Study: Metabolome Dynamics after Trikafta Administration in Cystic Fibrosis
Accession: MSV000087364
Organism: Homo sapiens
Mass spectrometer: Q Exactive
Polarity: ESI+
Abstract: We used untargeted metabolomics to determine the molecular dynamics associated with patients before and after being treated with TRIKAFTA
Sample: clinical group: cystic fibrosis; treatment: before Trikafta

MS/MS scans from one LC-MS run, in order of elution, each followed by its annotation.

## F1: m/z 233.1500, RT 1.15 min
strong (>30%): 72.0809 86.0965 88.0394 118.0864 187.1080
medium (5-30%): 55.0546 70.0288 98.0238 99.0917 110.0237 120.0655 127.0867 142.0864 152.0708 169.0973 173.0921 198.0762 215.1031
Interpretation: Composition C10H21N2O4+; not identified further. Class: Carboxylic acids and derivatives. (p = 0.99).
Peaks:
  55.0546: C4H7+ (C6H14N2O4 lost)
  70.0288: C3H4NO+ (C7H17NO3 lost)
  72.0809: C4H10N+ (C6H11NO4 lost)
  86.0965: C5H12N+ (C5H9NO4 lost)
  88.0394: C3H6NO2+ (C7H15NO2 lost)
  98.0238: C4H4NO2+ (C6H17NO2 lost)
  99.0917: C5H11N2+ (C5H10O4 lost)
  110.0237: C5H4NO2+ (C5H17NO2 lost)
  118.0864: C5H12NO2+ (C5H9NO2 lost)
  120.0655: C4H10NO3+ (C6H11NO lost)
  127.0867: C6H11N2O+ (C4H10O3 lost)
  142.0864: C7H12NO2+ (C3H9NO2 lost)
  152.0708: C8H10NO2+ (C2H11NO2 lost)
  169.0973: C8H13N2O2+ (C2H8O2 lost)
  173.0921: C7H13N2O3+ (C3H8O lost)
  187.1080: C8H15N2O3+ (C2H6O lost)

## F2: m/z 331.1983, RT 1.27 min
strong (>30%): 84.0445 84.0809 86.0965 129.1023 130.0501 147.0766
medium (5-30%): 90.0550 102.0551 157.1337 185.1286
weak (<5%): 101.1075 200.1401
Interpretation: Ion C14H27N4O5+, likely [M+H]+ of C14H26N4O5; structure open. Class: Polypeptides. (p = 0.97).
Structure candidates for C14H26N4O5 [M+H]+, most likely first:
  Ala-Leu-Gln, CC(C)CC(NC(=O)C(C)N)C(=O)NC(CCC(N)=O)C(=O)O (0.25)
  Ala-Ile-Gln, CCC(C)C(NC(=O)C(C)N)C(=O)NC(CCC(N)=O)C(=O)O (0.11)
  not listed (0.64)
Peaks:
  84.0445: C4H6NO+
  84.0809: C5H10N+
  86.0965: C5H12N+
  90.0550: C3H8NO2+
  101.1075: C5H13N2+
  102.0551: C4H8NO2+
  129.1023: C6H13N2O+
  130.0501: C5H8NO3+
  147.0766: C5H11N2O3+ (C9H16N2O2 lost)
  157.1337: C8H17N2O+ (C6H10N2O4 lost)
  185.1286: C9H17N2O2+ (C5H10N2O3 lost)
  200.1401: C9H18N3O2+ (C5H9NO3 lost)

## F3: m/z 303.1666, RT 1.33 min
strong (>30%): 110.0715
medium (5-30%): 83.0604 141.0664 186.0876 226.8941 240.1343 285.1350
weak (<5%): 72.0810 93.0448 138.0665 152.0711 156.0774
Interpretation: C12H23N4O5+ fits the precursor and fragments; [M+H]+ of C12H22N4O5. Structure not assigned.
Peaks:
  72.0810: C4H10N+
  83.0604: C4H7N2+
  93.0448: C5H5N2+
  110.0715: C5H8N3+ (C7H15NO5 lost)
  138.0665: C6H8N3O+ (C6H15NO4 lost)
  141.0664: C6H9N2O2+ (C6H14N2O3 lost)
  152.0711: C8H10NO2+ (C4H13N3O3 lost)
  156.0774: C6H10N3O2+ (C6H13NO3 lost)
  186.0876: C7H12N3O3+ (C5H11NO2 lost)
  240.1343: C11H18N3O3+ (CH5NO2 lost)

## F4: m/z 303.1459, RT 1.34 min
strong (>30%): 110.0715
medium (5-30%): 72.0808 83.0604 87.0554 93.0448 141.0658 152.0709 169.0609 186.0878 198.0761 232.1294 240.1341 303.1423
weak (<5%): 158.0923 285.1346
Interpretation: Ion C15H19N4O3+, likely [M+H]+ of C15H18N4O3; structure open. Class: Carboxylic acids and derivatives. (p = 0.81).
Structure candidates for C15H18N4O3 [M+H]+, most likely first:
  Histidinyl-Phenylalanine, NC(Cc1cnc[nH]1)C(=O)NC(Cc1ccccc1)C(=O)O (0.20)
  Phe-his, NC(Cc1ccccc1)C(=O)NC(Cc1cnc[nH]1)C(=O)O (0.03)
  NC(Cc1ccccc1)C(=O)OC(=O)C(N)Cc1cnc[nH]1 (0.03)
  not listed (0.74)
Peaks:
  72.0808: C4H10N+
  83.0604: C4H7N2+
  87.0554: C3H7N2O+
  93.0448: C5H5N2+
  110.0715: C5H8N3+ (C10H11NO3 lost)
  141.0658: C6H9N2O2+ (C9H10N2O lost)
  152.0709: C8H10NO2+ (C7H9N3O lost)
  158.0923: C6H12N3O2+ (C9H7NO lost)
  169.0609: C7H9N2O3+ (C8H10N2 lost)
  186.0878: C7H12N3O3+ (C8H7N lost)
  285.1346: C15H17N4O2+ (H2O lost)
  303.1423: precursor

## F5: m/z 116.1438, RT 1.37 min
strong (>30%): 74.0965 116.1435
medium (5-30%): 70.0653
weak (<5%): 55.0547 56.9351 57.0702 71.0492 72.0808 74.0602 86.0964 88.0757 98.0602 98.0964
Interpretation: Ion C7H18N+, likely [M+H]+ of C7H17N; structure open. Class: Organonitrogen compounds. (p = 0.94).
Structure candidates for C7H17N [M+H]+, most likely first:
  N,N-diethylpropan-2-amine, CCN(CC)C(C)C (0.09)
  N-methyl-N-propan-2-ylpropan-2-amine, CC(C)N(C)C(C)C (0.08)
  CCCN(CC)CC (0.06)
  methanidyl(dipropyl)azanium, [CH2-][NH+](CCC)CCC (0.04)
  not listed (0.73)
Peaks:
  55.0547: C4H7+ (C3H11N lost)
  57.0702: C4H9+ (C3H9N lost)
  72.0808: C4H10N+ (C3H8 lost)
  74.0965: C4H12N+ (C3H6 lost)
  86.0964: C5H12N+ (C2H6 lost)
  116.1435: precursor

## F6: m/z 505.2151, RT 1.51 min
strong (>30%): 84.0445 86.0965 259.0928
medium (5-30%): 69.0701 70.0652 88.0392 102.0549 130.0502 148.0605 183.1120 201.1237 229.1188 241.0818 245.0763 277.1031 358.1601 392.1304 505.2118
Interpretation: Ion C20H33N4O11+, likely [M+H]+ of C20H32N4O11; structure open. Class: Polypeptides. (p = 0.98).
Structure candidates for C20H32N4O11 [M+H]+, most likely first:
  CCC(C)C(N)C(=O)NC(CC(=O)O)C(=O)NC(CCC(=O)O)C(=O)NC(CCC(=O)O)C(=O)O (in silico) (0.15)
  not listed (0.85)
Peaks:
  69.0701: C5H9+
  70.0652: C4H8N+
  84.0445: C4H6NO+
  86.0965: C5H12N+
  88.0392: C3H6NO2+
  102.0549: C4H8NO2+
  130.0502: C5H8NO3+
  148.0605: C5H10NO4+
  201.1237: C9H17N2O3+
  229.1188: C10H17N2O4+
  241.0818: C10H13N2O5+
  245.0763: C9H13N2O6+
  259.0928: C10H15N2O6+
  277.1031: C10H17N2O7+
  358.1601: C15H24N3O7+ (C5H9NO4 lost)
  392.1304: C14H22N3O10+ (C6H11NO lost)
  505.2118: precursor

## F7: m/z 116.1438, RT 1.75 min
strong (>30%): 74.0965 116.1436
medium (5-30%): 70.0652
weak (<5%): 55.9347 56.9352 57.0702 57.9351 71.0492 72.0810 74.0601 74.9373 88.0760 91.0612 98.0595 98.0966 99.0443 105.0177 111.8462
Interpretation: Ion C7H18N+, likely [M+H]+ of C7H17N; structure open. (p = 0.95).
Structure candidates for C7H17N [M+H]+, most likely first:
  N,N-diethylpropan-2-amine, CCN(CC)C(C)C (0.09)
  N-methyl-N-propan-2-ylpropan-2-amine, CC(C)N(C)C(C)C (0.08)
  CCCN(CC)CC (0.06)
  methanidyl(dipropyl)azanium, [CH2-][NH+](CCC)CCC (0.04)
  not listed (0.73)
Peaks:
  57.0702: C4H9+ (C3H9N lost)
  72.0810: C4H10N+ (C3H8 lost)
  74.0965: C4H12N+ (C3H6 lost)
  116.1436: precursor

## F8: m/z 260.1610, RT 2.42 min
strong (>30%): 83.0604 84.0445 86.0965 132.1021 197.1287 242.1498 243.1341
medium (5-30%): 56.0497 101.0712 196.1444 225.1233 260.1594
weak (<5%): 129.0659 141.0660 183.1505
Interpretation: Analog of gamma-Glutamylleucine (CC(C)CC(N=C(O)CCC(N)C(=O)O)C(=O)O); mass difference -0.9840, +HN -O. 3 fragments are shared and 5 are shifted. Formula C11H21N3O4, [M+H]+. The formula is firmer than the structure.
Peaks:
  56.0497: C3H6N+
  83.0604: C4H7N2+ (C7H15NO4 lost)
  84.0445: C4H6NO+ (C7H16N2O3 lost)
  86.0965: C5H12N+ (C6H10N2O4 lost)
  101.0712: C4H9N2O+ (C7H13NO3 lost)
  129.0659: C5H9N2O2+ (C6H13NO2 lost)
  132.1021: C6H14NO2+ (C5H8N2O2 lost)
  141.0660: C6H9N2O2+ (C5H13NO2 lost)
  197.1287: C10H17N2O2+ (CH5NO2 lost)
  242.1498: C11H20N3O3+ (H2O lost)
  243.1341: C11H19N2O4+ (NH3 lost)
  260.1594: precursor

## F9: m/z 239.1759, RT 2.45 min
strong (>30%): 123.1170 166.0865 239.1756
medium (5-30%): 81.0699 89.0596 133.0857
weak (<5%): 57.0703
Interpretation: Ion C13H23N2O2+, likely [M+H]+ of C13H22N2O2; structure open. (p = 0.96).
Structure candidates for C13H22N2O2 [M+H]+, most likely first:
  1-(2,2,6,6-tetramethylpiperidin-4-yl)pyrrolidine-2,5-dione, CC1(C)CC(N2C(=O)CCC2=O)CC(C)(C)N1 (0.49)
  1-(2,2,6,6-tetramethylpiperidin-4-yl)pyrrolidine-2,4-dione, CC1(C)CC(N2CC(=O)CC2=O)CC(C)(C)N1 (0.12)
  3-(2,2,6,6-tetramethylpiperidin-4-yl)pyrrolidine-2,5-dione, CC1(C)CC(C2CC(=O)NC2=O)CC(C)(C)N1 (0.04)
  not listed (0.35)
Peaks:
  57.0703: C4H9+ (C9H14N2O2 lost)
  81.0699: C6H9+ (C7H14N2O2 lost)
  123.1170: C9H15+ (C4H8N2O2 lost)
  166.0865: C9H12NO2+ (C4H11N lost)
  239.1756: precursor

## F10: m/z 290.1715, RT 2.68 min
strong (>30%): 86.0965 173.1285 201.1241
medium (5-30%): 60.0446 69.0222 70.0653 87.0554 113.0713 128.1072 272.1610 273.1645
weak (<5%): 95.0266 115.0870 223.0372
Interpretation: Ion C12H24N3O5+, likely [M+H]+ of C12H23N3O5; structure open. (p = 0.94).
Structure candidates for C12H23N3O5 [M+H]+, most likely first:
  Ser-Ile-Ala, CCC(C)C(NC(=O)C(N)CO)C(=O)NC(C)C(=O)O (0.07)
  Leu-Ser-Ala, CC(C)CC(N)C(=O)NC(CO)C(=O)NC(C)C(=O)O (0.05)
  Ser-Leu-Ala, CC(C)CC(NC(=O)C(N)CO)C(=O)NC(C)C(=O)O (0.05)
  not listed (0.83)
Peaks:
  60.0446: C2H6NO+
  70.0653: C4H8N+
  86.0965: C5H12N+
  87.0554: C3H7N2O+
  113.0713: C5H9N2O+ (C7H15NO4 lost)
  115.0870: C5H11N2O+ (C7H13NO4 lost)
  128.1072: C7H14NO+ (C5H10N2O4 lost)
  173.1285: C8H17N2O2+ (C4H7NO3 lost)
  201.1241: C9H17N2O3+ (C3H7NO2 lost)
  272.1610: C12H22N3O4+ (H2O lost)

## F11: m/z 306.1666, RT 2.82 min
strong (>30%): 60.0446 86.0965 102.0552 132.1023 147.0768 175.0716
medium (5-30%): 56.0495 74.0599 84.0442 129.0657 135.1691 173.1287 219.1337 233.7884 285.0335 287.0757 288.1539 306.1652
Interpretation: Ion C12H24N3O6+, likely [M+H]+ of C12H23N3O6; structure open. Class: Polypeptides. (p = 0.98).
Structure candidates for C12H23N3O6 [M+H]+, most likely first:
  Ser-Ser-Leu, CC(C)CC(NC(=O)C(CO)NC(=O)C(N)CO)C(=O)O (0.49)
  Ser-Ser-Ile, CCC(C)C(NC(=O)C(CO)NC(=O)C(N)CO)C(=O)O (0.10)
  not listed (0.41)
Peaks:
  56.0495: C3H6N+
  60.0446: C2H6NO+
  74.0599: C3H8NO+
  84.0442: C4H6NO+
  86.0965: C5H12N+
  102.0552: C4H8NO2+
  129.0657: C5H9N2O2+ (C7H15NO4 lost)
  132.1023: C6H14NO2+ (C6H10N2O4 lost)
  147.0768: C5H11N2O3+ (C7H13NO3 lost)
  173.1287: C8H17N2O2+ (C4H7NO4 lost)
  175.0716: C6H11N2O4+ (C6H13NO2 lost)
  219.1337: C9H19N2O4+ (C3H5NO2 lost)
  306.1652: precursor

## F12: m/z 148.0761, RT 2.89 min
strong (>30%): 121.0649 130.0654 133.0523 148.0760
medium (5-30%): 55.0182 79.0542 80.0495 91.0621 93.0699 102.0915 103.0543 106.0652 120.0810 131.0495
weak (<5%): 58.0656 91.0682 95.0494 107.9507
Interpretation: Composition C9H10NO+; not identified further. Possibly formed in the source. (p = 1.00).
Peaks:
  55.0182: C3H3O+ (C6H7N lost)
  79.0542: C6H7+ (C3H3NO lost)
  80.0495: C5H6N+ (C4H4O lost)
  93.0699: C7H9+ (C2HNO lost)
  95.0494: C6H7O+ (C3H3N lost)
  103.0543: C8H7+ (CH3NO lost)
  106.0652: C7H8N+ (C2H2O lost)
  120.0810: C8H10N+ (CO lost)
  121.0649: C8H9O+ (HCN lost)
  130.0654: C9H8N+ (H2O lost)
  131.0495: C9H7O+ (NH3 lost)
  133.0523: C8H7NO+•
  148.0760: precursor

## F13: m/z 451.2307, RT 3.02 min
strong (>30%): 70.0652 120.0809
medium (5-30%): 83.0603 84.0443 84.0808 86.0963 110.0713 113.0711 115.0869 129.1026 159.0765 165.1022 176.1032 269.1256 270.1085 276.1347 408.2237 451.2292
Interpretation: Ion C20H31N6O6+, likely [M+H]+ of C20H30N6O6; structure open. Class: Polypeptides. (p = 0.98).
Structure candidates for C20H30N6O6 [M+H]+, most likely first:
  NC(=O)CCC(NC(=O)C(N)Cc1ccccc1)C(=O)NC(CCCNC(N)=O)C(=O)O (in silico) (0.21)
  not listed (0.79)
Peaks:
  70.0652: C4H8N+
  83.0603: C4H7N2+
  84.0443: C4H6NO+
  84.0808: C5H10N+
  86.0963: C5H12N+
  110.0713: C5H8N3+
  113.0711: C5H9N2O+
  115.0869: C5H11N2O+
  120.0809: C8H10N+
  129.1026: C6H13N2O+
  159.0765: C6H11N2O3+
  165.1022: C9H13N2O+
  176.1032: C6H14N3O3+
  269.1256: C11H17N4O4+ (C9H14N2O2 lost)
  270.1085: C11H16N3O5+ (C9H15N3O lost)
  276.1347: C14H18N3O3+ (C6H13N3O3 lost)
  408.2237: C19H30N5O5+ (HNCO lost)
  451.2292: precursor

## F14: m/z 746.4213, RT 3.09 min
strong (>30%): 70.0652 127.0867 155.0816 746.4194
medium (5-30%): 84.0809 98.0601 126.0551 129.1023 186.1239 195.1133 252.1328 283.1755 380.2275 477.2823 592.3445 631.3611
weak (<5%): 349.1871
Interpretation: Ion C35H56N9O9+, likely [M+H]+ of C35H55N9O9; structure open. Class: Polypeptides. (p = 0.98).
Structure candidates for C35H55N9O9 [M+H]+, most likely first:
  NCCCCC(NC(=O)CNC(=O)C1CCCN1C(=O)C1CCCN1C(=O)C1CCCN1C(=O)C1CCCN1C(=O)CN)C(=O)N1CCCC1C(=O)O (in silico) (0.15)
  not listed (0.85)
Peaks:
  70.0652: C4H8N+
  84.0809: C5H10N+
  98.0601: C5H8NO+
  126.0551: C6H8NO2+
  127.0867: C6H11N2O+
  129.1023: C6H13N2O+
  155.0816: C7H11N2O2+
  186.1239: C8H16N3O2+
  195.1133: C10H15N2O2+
  380.2275: C17H34NO8+
  746.4194: precursor

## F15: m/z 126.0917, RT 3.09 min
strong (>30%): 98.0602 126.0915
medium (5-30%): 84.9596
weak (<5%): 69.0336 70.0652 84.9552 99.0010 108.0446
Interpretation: Composition C7H12NO+; not identified further. Possibly formed in the source. (p = 1.00).
Peaks:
  69.0336: C4H5O+ (C3H7N lost)
  70.0652: C4H8N+ (C3H4O lost)
  98.0602: C5H8NO+ (C2H4 lost)
  126.0915: precursor

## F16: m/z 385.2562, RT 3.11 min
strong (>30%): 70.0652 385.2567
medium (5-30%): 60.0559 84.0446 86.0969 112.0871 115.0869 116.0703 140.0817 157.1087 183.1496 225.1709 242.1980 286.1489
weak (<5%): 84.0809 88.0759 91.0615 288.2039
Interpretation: Ion C17H33N6O4+, likely [M+H]+ of C17H32N6O4; structure open. Class: Carboxylic acids and derivatives. (p = 0.95).
Structure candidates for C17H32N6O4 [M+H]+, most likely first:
  Arg-Ile-Pro, CCC(C)C(NC(=O)C(N)CCCN=C(N)N)C(=O)N1CCCC1C(=O)O (0.11)
  not listed (0.89)
Peaks:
  70.0652: C4H8N+
  84.0446: C4H6NO+
  84.0809: C5H10N+
  86.0969: C5H12N+
  88.0759: C4H10NO+
  112.0871: C5H10N3+
  115.0869: C5H11N2O+
  116.0703: C5H10NO2+
  140.0817: C6H10N3O+
  157.1087: C6H13N4O+
  183.1496: C10H19N2O+
  225.1709: C11H21N4O+ (C6H12N2O3 lost)
  242.1980: C11H24N5O+ (C6H9NO3 lost)
  288.2039: C12H26N5O3+ (C5H7NO lost)
  385.2567: precursor

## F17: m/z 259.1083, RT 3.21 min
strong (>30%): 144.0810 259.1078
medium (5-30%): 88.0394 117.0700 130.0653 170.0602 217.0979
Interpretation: Composition C14H15N2O3+; not identified further. (p = 0.99).
Peaks:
  88.0394: C3H6NO2+ (C11H9NO lost)
  117.0700: C9H9+ (C5H6N2O3 lost)
  130.0653: C9H8N+ (C5H7NO3 lost)
  144.0810: C10H10N+ (C4H5NO3 lost)
  170.0602: C11H8NO+ (C3H7NO2 lost)
  217.0979: C12H13N2O2+ (C2H2O lost)
  259.1078: precursor

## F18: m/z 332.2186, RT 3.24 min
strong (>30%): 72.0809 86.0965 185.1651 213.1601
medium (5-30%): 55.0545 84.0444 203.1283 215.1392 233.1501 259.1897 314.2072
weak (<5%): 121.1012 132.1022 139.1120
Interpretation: Ion C15H30N3O5+, likely [M+H]+ of C15H29N3O5; structure open. (p = 0.98).
Structure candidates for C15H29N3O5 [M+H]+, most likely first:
  Leu-Val-Thr, CC(C)CC(N)C(=O)NC(C(=O)NC(C(=O)O)C(C)O)C(C)C (0.12)
  Ile-Val-Thr, CCC(C)C(N)C(=O)NC(C(=O)NC(C(=O)O)C(C)O)C(C)C (0.08)
  not listed (0.80)
Peaks:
  55.0545: C4H7+
  72.0809: C4H10N+
  84.0444: C4H6NO+
  86.0965: C5H12N+
  121.1012: C9H13+
  132.1022: C6H14NO2+
  139.1120: C9H15O+ (C6H15N3O4 lost)
  185.1651: C10H21N2O+ (C5H9NO4 lost)
  203.1283: C10H19O4+ (C5H11N3O lost)
  213.1601: C11H21N2O2+ (C4H9NO3 lost)
  215.1392: C10H19N2O3+ (C5H11NO2 lost)
  233.1501: C10H21N2O4+ (C5H9NO lost)
  314.2072: C15H28N3O4+ (H2O lost)

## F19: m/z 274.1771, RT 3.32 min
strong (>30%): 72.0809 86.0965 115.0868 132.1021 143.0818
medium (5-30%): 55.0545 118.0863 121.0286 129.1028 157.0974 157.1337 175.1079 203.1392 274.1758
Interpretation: Ion C12H24N3O4+, likely [M+H]+ of C12H23N3O4; structure open. (p = 0.99).
Peaks:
  55.0545: C4H7+
  72.0809: C4H10N+
  86.0965: C5H12N+ (C7H12N2O4 lost)
  115.0868: C5H11N2O+ (C7H13NO3 lost)
  118.0863: C5H12NO2+ (C7H12N2O2 lost)
  121.0286: C7H5O2+ (C5H19N3O2 lost)
  129.1028: C6H13N2O+ (C6H11NO3 lost)
  132.1021: C6H14NO2+ (C6H10N2O2 lost)
  143.0818: C6H11N2O2+ (C6H13NO2 lost)
  157.0974: C7H13N2O2+ (C5H11NO2 lost)
  157.1337: C8H17N2O+ (C4H7NO3 lost)
  175.1079: C7H15N2O3+ (C5H9NO lost)
  203.1392: C9H19N2O3+ (C3H5NO lost)
  274.1758: precursor

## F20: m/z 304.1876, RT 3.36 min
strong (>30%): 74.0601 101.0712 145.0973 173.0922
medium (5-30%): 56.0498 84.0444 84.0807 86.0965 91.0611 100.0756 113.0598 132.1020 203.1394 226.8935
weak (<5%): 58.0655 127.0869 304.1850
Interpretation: Ion C13H26N3O5+, likely [M+H]+ of C13H25N3O5; structure open. Class: Polypeptides. (p = 0.98).
Structure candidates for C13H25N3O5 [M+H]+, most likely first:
  Thr-Ala-Ile, CCC(C)C(NC(=O)C(C)NC(=O)C(N)C(C)O)C(=O)O (0.26)
  Thr-Ala-Leu, CC(C)CC(NC(=O)C(C)NC(=O)C(N)C(C)O)C(=O)O (0.09)
  not listed (0.65)
Peaks:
  56.0498: C3H6N+
  58.0655: C3H8N+
  74.0601: C3H8NO+
  84.0444: C4H6NO+
  84.0807: C5H10N+
  86.0965: C5H12N+
  100.0756: C5H10NO+
  101.0712: C4H9N2O+
  113.0598: C6H9O2+ (C7H17N3O3 lost)
  127.0869: C6H11N2O+ (C7H15NO4 lost)
  132.1020: C6H14NO2+ (C7H12N2O3 lost)
  145.0973: C6H13N2O2+ (C7H13NO3 lost)
  173.0922: C7H13N2O3+ (C6H13NO2 lost)
  203.1394: C9H19N2O3+ (C4H7NO2 lost)
  304.1850: precursor

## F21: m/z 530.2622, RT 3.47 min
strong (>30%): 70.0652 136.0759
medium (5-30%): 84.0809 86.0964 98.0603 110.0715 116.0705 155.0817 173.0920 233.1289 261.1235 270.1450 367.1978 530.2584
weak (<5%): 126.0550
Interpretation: Ion C26H36N5O7+, likely [M+H]+ of C26H35N5O7; structure open. Class: Polypeptides. (p = 0.99).
Structure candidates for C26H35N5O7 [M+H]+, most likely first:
  NC(Cc1ccc(O)cc1)C(=O)N1CCCC1C(=O)N1CCCC1C(=O)NCC(=O)N1CCCC1C(=O)O (in silico) (0.19)
  not listed (0.81)
Peaks:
  70.0652: C4H8N+
  84.0809: C5H10N+
  86.0964: C5H12N+
  98.0603: C5H8NO+
  110.0715: C5H8N3+
  116.0705: C5H10NO2+
  126.0550: C6H8NO2+
  136.0759: C8H10NO+
  155.0817: C7H11N2O2+
  173.0920: C7H13N2O3+
  233.1289: C13H17N2O2+
  261.1235: C14H17N2O3+
  270.1450: C12H20N3O4+
  367.1978: C17H27N4O5+ (C9H9NO2 lost)
  530.2584: precursor

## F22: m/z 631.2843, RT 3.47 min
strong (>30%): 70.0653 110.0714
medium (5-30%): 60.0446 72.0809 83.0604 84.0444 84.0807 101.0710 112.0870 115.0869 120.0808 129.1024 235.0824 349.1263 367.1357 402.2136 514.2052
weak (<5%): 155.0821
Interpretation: Ion C28H39N8O9+, likely [M+H]+ of C28H38N8O9; structure open. Class: Polypeptides. (p = 0.98).
Structure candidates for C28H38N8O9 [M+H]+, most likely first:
  CC(C)C(NC(=O)C(Cc1ccccc1)NC(=O)C(Cc1cnc[nH]1)NC(=O)C(CC(=O)O)NC(=O)C(N)CC(N)=O)C(=O)O (in silico) (0.21)
  not listed (0.79)
Peaks:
  60.0446: C2H6NO+
  70.0653: C4H8N+
  72.0809: C4H10N+
  83.0604: C4H7N2+
  84.0444: C4H6NO+
  84.0807: C5H10N+
  101.0710: C4H9N2O+
  110.0714: C5H8N3+
  112.0870: C5H10N3+
  115.0869: C5H11N2O+
  120.0808: C8H10N+
  129.1024: C6H13N2O+
  155.0821: C7H11N2O2+
  349.1263: C14H17N6O5+
  367.1357: C14H19N6O6+
  514.2052: C23H28N7O7+ (C5H11NO2 lost)

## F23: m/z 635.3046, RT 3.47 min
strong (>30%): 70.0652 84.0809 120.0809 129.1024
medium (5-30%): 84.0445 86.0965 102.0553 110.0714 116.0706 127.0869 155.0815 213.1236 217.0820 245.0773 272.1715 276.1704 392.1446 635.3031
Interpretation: Ion C29H43N6O10+, likely [M+H]+ of C29H42N6O10; structure open. Class: Polypeptides. (p = 0.92).
Structure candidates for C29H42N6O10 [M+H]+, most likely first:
  NCCCCC(NC(=O)C(Cc1ccccc1)NC(=O)C(CCC(=O)O)NC(=O)C(N)CC(=O)O)C(=O)N1CCCC1C(=O)O (in silico) (0.20)
  not listed (0.80)
Peaks:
  70.0652: C4H8N+
  84.0445: C4H6NO+
  84.0809: C5H10N+
  86.0965: C5H12N+
  102.0553: C4H8NO2+
  110.0714: C5H8N3+
  116.0706: C5H10NO2+
  120.0809: C8H10N+
  127.0869: C6H11N2O+
  129.1024: C6H13N2O+
  155.0815: C7H11N2O2+
  213.1236: C10H17N2O3+
  217.0820: C8H13N2O5+
  272.1715: C11H22N5O3+
  276.1704: C15H22N3O2+
  392.1446: C18H22N3O7+
  635.3031: precursor

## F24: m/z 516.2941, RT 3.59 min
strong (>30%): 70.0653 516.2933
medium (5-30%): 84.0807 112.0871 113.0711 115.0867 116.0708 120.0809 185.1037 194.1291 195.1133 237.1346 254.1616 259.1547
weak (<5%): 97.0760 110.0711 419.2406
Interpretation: Ion C25H38N7O5+, likely [M+H]+ of C25H37N7O5; structure open. (p = 0.99).
Structure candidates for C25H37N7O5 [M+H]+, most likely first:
  N=C(N)NCCCC(NC(=O)C1CCCN1)C(=O)NC(Cc1ccccc1)C(=O)N1CCCC1C(=O)O (in silico) (0.21)
  not listed (0.79)
Peaks:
  70.0653: C4H8N+
  84.0807: C5H10N+
  97.0760: C5H9N2+
  110.0711: C5H8N3+
  112.0871: C5H10N3+
  113.0711: C5H9N2O+
  115.0867: C5H11N2O+
  116.0708: C5H10NO2+
  120.0809: C8H10N+
  185.1037: C7H13N4O2+
  194.1291: C10H16N3O+
  195.1133: C10H15N2O2+
  237.1346: C11H17N4O2+
  254.1616: C11H20N5O2+
  419.2406: C20H31N6O4+ (C5H7NO lost)
  516.2933: precursor

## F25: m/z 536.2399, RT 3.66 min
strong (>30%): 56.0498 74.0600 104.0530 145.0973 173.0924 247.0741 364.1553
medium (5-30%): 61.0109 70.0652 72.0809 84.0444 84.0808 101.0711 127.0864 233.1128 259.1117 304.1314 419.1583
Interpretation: Ion C21H38N5O9S+, likely [M+H]+ of C21H37N5O9S; structure open. (p = 0.99).
Structure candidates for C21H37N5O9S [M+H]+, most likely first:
  CSCCC(NC(=O)C(C)NC(=O)C(N)C(C)O)C(=O)NC(CC(=O)O)C(=O)NC(C(=O)O)C(C)C (in silico) (0.15)
  not listed (0.85)
Peaks:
  56.0498: C3H6N+
  61.0109: C2H5S+
  70.0652: C4H8N+
  72.0809: C4H10N+
  74.0600: C3H8NO+
  84.0444: C4H6NO+
  84.0808: C5H10N+
  101.0711: C4H9N2O+
  104.0530: C4H10NS+
  127.0864: C6H11N2O+
  145.0973: C6H13N2O2+
  173.0924: C7H13N2O3+
  233.1128: C9H17N2O5+
  419.1583: C16H27N4O7S+ (C5H11NO2 lost)

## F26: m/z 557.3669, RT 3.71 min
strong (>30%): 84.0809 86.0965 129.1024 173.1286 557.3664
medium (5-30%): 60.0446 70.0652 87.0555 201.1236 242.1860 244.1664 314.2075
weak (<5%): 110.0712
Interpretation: Ion C26H49N6O7+, likely [M+H]+ of C26H48N6O7; structure open. (p = 0.96).
Peaks:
  60.0446: C2H6NO+
  70.0652: C4H8N+
  84.0809: C5H10N+
  86.0965: C5H12N+
  87.0555: C3H7N2O+
  110.0712: C5H8N3+
  129.1024: C6H13N2O+
  173.1286: C8H17N2O2+
  201.1236: C9H17N2O3+
  242.1860: C12H24N3O2+
  244.1664: C11H22N3O3+
  314.2075: C15H28N3O4+
  557.3664: precursor

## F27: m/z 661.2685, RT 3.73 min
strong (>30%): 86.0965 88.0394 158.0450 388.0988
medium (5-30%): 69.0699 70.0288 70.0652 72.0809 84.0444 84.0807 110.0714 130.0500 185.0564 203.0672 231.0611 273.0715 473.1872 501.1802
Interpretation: Ion C26H41N6O14+, likely [M+H]+ of C26H40N6O14; structure open. (p = 0.91).
Structure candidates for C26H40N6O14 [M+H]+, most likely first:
  CCC(C)C(NC(=O)C(CC(=O)O)NC(=O)C(CC(=O)O)NC(=O)C(CC(=O)O)NC(C)=O)C(=O)NC(C)C(=O)NC(C)C(=O)O (in silico) (0.20)
  not listed (0.80)
Peaks:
  69.0699: C5H9+
  70.0288: C3H4NO+
  70.0652: C4H8N+
  72.0809: C4H10N+
  84.0444: C4H6NO+
  84.0807: C5H10N+
  86.0965: C5H12N+
  88.0394: C3H6NO2+
  110.0714: C5H8N3+
  130.0500: C5H8NO3+
  158.0450: C6H8NO4+
  231.0611: C8H11N2O6+
  273.0715: C10H13N2O7+
  388.0988: C14H18N3O10+
  501.1802: C15H29N6O13+ (C11H12O lost)

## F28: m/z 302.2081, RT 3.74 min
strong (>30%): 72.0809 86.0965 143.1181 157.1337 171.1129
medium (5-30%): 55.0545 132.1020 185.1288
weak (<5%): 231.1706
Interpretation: Ion C14H28N3O4+, likely [M+H]+ of C14H27N3O4; structure open. (p = 0.98).
Structure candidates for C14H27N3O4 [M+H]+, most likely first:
  Ala-Val-Ile, CCC(C)C(NC(=O)C(NC(=O)C(C)N)C(C)C)C(=O)O (0.18)
  Ala-Val-Leu, CC(C)CC(NC(=O)C(NC(=O)C(C)N)C(C)C)C(=O)O (0.12)
  not listed (0.70)
Peaks:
  55.0545: C4H7+
  72.0809: C4H10N+
  86.0965: C5H12N+
  132.1020: C6H14NO2+ (C8H14N2O2 lost)
  143.1181: C7H15N2O+ (C7H13NO3 lost)
  157.1337: C8H17N2O+ (C6H11NO3 lost)
  171.1129: C8H15N2O2+ (C6H13NO2 lost)
  185.1288: C9H17N2O2+ (C5H11NO2 lost)
  231.1706: C11H23N2O3+ (C3H5NO lost)

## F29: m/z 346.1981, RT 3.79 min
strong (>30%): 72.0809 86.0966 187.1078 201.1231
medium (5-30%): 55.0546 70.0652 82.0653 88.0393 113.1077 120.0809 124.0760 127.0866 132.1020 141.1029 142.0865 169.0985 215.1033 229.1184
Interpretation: Ion C15H28N3O6+, likely [M+H]+ of C15H27N3O6; structure open. Class: Polypeptides. (p = 0.98).
Structure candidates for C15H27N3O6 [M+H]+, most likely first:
  Val-Asp-Ile, CCC(C)C(NC(=O)C(CC(=O)O)NC(=O)C(N)C(C)C)C(=O)O (0.09)
  Val-Asp-Leu, CC(C)CC(NC(=O)C(CC(=O)O)NC(=O)C(N)C(C)C)C(=O)O (0.07)
  not listed (0.84)
Peaks:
  55.0546: C4H7+
  70.0652: C4H8N+
  72.0809: C4H10N+
  82.0653: C5H8N+
  86.0966: C5H12N+
  88.0393: C3H6NO2+
  113.1077: C6H13N2+
  120.0809: C8H10N+
  124.0760: C7H10NO+
  127.0866: C6H11N2O+
  132.1020: C6H14NO2+
  141.1029: C7H13N2O+
  142.0865: C7H12NO2+
  187.1078: C8H15N2O3+ (C7H13NO3 lost)
  201.1231: C9H17N2O3+ (C6H11NO3 lost)
  215.1033: C9H15N2O4+ (C6H13NO2 lost)
  229.1184: C10H17N2O4+ (C5H11NO2 lost)
